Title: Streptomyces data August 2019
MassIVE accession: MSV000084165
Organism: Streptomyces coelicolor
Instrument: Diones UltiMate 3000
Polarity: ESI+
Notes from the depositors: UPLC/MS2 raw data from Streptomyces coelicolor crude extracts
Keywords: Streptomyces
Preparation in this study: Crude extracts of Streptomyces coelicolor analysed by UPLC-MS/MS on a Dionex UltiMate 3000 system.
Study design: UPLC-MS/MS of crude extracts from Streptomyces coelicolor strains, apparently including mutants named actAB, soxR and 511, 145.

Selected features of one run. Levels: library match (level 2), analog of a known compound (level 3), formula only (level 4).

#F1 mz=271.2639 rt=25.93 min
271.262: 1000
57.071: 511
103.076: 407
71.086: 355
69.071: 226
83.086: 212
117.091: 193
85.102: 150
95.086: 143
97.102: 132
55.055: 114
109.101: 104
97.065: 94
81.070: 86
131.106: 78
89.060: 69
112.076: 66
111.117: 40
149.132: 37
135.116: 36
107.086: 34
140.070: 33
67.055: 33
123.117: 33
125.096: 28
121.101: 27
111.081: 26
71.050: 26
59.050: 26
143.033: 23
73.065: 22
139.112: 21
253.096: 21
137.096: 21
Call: Likely formula C17H34O2 ([M+H]+, ion C17H35O2+). Class: Fatty Acyls. Estimated probability 0.98.
Structure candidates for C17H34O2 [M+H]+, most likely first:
  Methyl hexadecanoate, CCCCCCCCCCCCCCCC(=O)OC 0.38
  none of these 0.62
Annotated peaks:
  271.262 C17H35O2+ precursor
  149.132 C11H17+
  139.112 C9H15O+
  135.116 C10H15+
  131.106 C7H15O2+
  125.096 C8H13O+
  123.117 C9H15+
  121.101 C9H13+
  117.091 C6H13O2+
  111.117 C8H15+
  111.081 C7H11O+
  109.101 C8H13+
  107.086 C8H11+
  103.076 C5H11O2+
  97.102 C7H13+
  97.065 C6H9O+
  95.086 C7H11+
  85.102 C6H13+
  83.086 C6H11+
  81.070 C6H9+
  73.065 C4H9O+
  71.086 C5H11+
  71.050 C4H7O+
  69.071 C5H9+
  67.055 C5H7+
  59.050 C3H7O+
  57.071 C4H9+
  55.055 C4H7+

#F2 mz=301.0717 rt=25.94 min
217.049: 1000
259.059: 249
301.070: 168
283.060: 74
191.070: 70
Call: Composition C16H13O6+; not identified further. Estimated probability 1.00.
Annotated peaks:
  301.070 C16H13O6+ precursor
  283.060 C16H11O5+ loss of H2O
  259.059 C14H11O5+ loss of C2H2O
  217.049 C12H9O4+ loss of C4H4O2

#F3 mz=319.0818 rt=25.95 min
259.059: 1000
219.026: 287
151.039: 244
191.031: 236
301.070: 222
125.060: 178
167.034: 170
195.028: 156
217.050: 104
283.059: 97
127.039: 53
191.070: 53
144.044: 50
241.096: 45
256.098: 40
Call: Level 3: C16H14O7 | [M+H]+ | Octoketide 4b or isomer | Cc1cc(O)cc2c1C(=O)CC(O)(Cc1cc(=O)cc(O)o1)O2. (Organoheterocyclic compounds > Benzopyrans).
Annotated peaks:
  301.070 C16H13O6+ loss of H2O
  259.059 C14H11O5+ loss of C2H4O2
  217.050 C12H9O4+
  195.028 C9H7O5+
  191.070 C11H11O3+
  151.039 C8H7O3+
  127.039 C6H7O3+
  125.060 C7H9O2+

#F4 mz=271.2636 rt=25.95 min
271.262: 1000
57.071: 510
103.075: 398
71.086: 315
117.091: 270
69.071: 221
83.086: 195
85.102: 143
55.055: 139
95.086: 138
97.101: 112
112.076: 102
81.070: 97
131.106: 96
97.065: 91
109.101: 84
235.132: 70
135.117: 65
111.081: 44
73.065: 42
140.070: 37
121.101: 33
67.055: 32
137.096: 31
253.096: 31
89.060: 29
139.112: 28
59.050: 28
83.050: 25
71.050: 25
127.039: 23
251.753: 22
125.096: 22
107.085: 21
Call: Likely formula C17H34O2 ([M+H]+, ion C17H35O2+). Class: Fatty Acyls. Estimated probability 0.98.
Structure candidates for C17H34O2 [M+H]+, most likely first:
  Methyl hexadecanoate, CCCCCCCCCCCCCCCC(=O)OC 0.38
  none of these 0.62
Annotated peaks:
  271.262 C17H35O2+ precursor
  139.112 C9H15O+
  135.117 C10H15+
  131.106 C7H15O2+
  125.096 C8H13O+
  121.101 C9H13+
  117.091 C6H13O2+
  111.081 C7H11O+
  109.101 C8H13+
  107.085 C8H11+
  103.075 C5H11O2+
  97.101 C7H13+
  97.065 C6H9O+
  95.086 C7H11+
  85.102 C6H13+
  83.086 C6H11+
  83.050 C5H7O+
  81.070 C6H9+
  73.065 C4H9O+
  71.086 C5H11+
  71.050 C4H7O+
  69.071 C5H9+
  67.055 C5H7+
  59.050 C3H7O+
  57.071 C4H9+
  55.055 C4H7+

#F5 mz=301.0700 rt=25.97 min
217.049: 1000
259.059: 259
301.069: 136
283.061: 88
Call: Composition C16H13O6+; not identified further. Estimated probability 1.00.
Annotated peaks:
  301.069 C16H13O6+ precursor
  283.061 C16H11O5+ loss of H2O
  259.059 C14H11O5+ loss of C2H2O
  217.049 C12H9O4+ loss of C4H4O2

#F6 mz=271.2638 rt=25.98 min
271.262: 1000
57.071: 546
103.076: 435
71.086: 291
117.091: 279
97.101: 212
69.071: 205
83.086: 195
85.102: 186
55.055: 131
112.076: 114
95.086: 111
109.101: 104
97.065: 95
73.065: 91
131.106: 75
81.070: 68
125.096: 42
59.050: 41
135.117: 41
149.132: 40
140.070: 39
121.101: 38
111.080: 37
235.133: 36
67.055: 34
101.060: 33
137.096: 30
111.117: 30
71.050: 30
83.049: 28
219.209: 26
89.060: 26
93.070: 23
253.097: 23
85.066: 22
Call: Likely formula C17H34O2 ([M+H]+, ion C17H35O2+). Class: Fatty Acyls. Estimated probability 0.98.
Structure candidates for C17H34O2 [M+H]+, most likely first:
  Methyl hexadecanoate, CCCCCCCCCCCCCCCC(=O)OC 0.38
  none of these 0.62
Annotated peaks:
  271.262 C17H35O2+ precursor
  149.132 C11H17+
  135.117 C10H15+
  131.106 C7H15O2+
  125.096 C8H13O+
  121.101 C9H13+
  117.091 C6H13O2+
  111.117 C8H15+
  111.080 C7H11O+
  109.101 C8H13+
  103.076 C5H11O2+
  101.060 C5H9O2+
  97.101 C7H13+
  97.065 C6H9O+
  95.086 C7H11+
  93.070 C7H9+
  85.102 C6H13+
  83.086 C6H11+
  83.049 C5H7O+
  81.070 C6H9+
  73.065 C4H9O+
  71.086 C5H11+
  71.050 C4H7O+
  69.071 C5H9+
  67.055 C5H7+
  59.050 C3H7O+
  57.071 C4H9+

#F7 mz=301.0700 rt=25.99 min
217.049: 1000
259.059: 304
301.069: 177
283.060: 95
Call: Composition C16H13O6+; not identified further. Estimated probability 1.00.
Annotated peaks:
  301.069 C16H13O6+ precursor
  283.060 C16H11O5+ loss of H2O
  259.059 C14H11O5+ loss of C2H2O
  217.049 C12H9O4+ loss of C4H4O2

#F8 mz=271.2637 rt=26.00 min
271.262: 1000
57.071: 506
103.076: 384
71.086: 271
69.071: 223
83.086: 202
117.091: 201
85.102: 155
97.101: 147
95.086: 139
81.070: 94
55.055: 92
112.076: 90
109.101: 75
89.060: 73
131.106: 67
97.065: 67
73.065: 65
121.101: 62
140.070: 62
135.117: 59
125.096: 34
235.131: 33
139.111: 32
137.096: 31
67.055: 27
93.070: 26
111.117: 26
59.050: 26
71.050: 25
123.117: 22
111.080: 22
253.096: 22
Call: Likely formula C17H34O2 ([M+H]+, ion C17H35O2+). Class: Fatty Acyls. Estimated probability 0.98.
Structure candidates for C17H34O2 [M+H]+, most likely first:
  Methyl hexadecanoate, CCCCCCCCCCCCCCCC(=O)OC 0.38
  none of these 0.62
Annotated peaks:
  271.262 C17H35O2+ precursor
  139.111 C9H15O+
  135.117 C10H15+
  131.106 C7H15O2+
  125.096 C8H13O+
  123.117 C9H15+
  121.101 C9H13+
  117.091 C6H13O2+
  111.117 C8H15+
  111.080 C7H11O+
  109.101 C8H13+
  103.076 C5H11O2+
  97.101 C7H13+
  97.065 C6H9O+
  95.086 C7H11+
  93.070 C7H9+
  85.102 C6H13+
  83.086 C6H11+
  81.070 C6H9+
  73.065 C4H9O+
  71.086 C5H11+
  71.050 C4H7O+
  69.071 C5H9+
  67.055 C5H7+
  59.050 C3H7O+
  57.071 C4H9+
  55.055 C4H7+

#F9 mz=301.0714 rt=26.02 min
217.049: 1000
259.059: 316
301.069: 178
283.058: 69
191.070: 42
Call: Composition C16H13O6+; not identified further. Estimated probability 1.00.
Annotated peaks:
  301.069 C16H13O6+ precursor
  259.059 C14H11O5+ loss of C2H2O
  217.049 C12H9O4+ loss of C4H4O2

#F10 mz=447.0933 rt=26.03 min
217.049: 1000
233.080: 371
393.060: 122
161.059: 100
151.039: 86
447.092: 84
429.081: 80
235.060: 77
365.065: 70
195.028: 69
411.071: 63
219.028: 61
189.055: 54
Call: Tentative composition C21H19O11+. Estimated probability 0.51.
Annotated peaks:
  447.092 C21H19O11+ precursor
  429.081 C21H17O10+ loss of H2O
  411.071 C21H15O9+ loss of 2 H2O
  393.060 C21H13O8+ loss of 3 H2O
  365.065 C20H13O7+ loss of CH6O4
  235.060 C12H11O5+
  233.080 C13H13O4+
  219.028 C11H7O5+
  217.049 C12H9O4+
  195.028 C9H7O5+
  189.055 C11H9O3+
  161.059 C10H9O2+
  151.039 C8H7O3+

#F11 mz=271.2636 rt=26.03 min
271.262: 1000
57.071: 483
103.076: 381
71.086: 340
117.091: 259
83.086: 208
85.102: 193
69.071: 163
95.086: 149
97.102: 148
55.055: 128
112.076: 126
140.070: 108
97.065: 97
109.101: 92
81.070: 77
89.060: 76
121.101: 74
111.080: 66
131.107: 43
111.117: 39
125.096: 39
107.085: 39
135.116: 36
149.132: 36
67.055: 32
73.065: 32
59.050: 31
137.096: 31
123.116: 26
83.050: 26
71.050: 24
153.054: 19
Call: Likely formula C17H34O2 ([M+H]+, ion C17H35O2+). Class: Fatty Acyls. Estimated probability 0.98.
Structure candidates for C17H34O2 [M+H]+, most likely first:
  Methyl hexadecanoate, CCCCCCCCCCCCCCCC(=O)OC 0.38
  none of these 0.62
Annotated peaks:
  271.262 C17H35O2+ precursor
  149.132 C11H17+
  135.116 C10H15+
  131.107 C7H15O2+
  125.096 C8H13O+
  123.116 C9H15+
  121.101 C9H13+
  117.091 C6H13O2+
  111.117 C8H15+
  111.080 C7H11O+
  109.101 C8H13+
  107.085 C8H11+
  103.076 C5H11O2+
  97.102 C7H13+
  97.065 C6H9O+
  95.086 C7H11+
  85.102 C6H13+
  83.086 C6H11+
  83.050 C5H7O+
  81.070 C6H9+
  73.065 C4H9O+
  71.086 C5H11+
  71.050 C4H7O+
  69.071 C5H9+
  67.055 C5H7+
  59.050 C3H7O+
  57.071 C4H9+
  55.055 C4H7+

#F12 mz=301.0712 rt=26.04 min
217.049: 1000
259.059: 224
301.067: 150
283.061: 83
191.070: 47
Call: Composition C16H13O6+; not identified further. Estimated probability 1.00.
Annotated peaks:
  301.067 C16H13O6+ precursor
  283.061 C16H11O5+ loss of H2O
  259.059 C14H11O5+ loss of C2H2O
  217.049 C12H9O4+ loss of C4H4O2
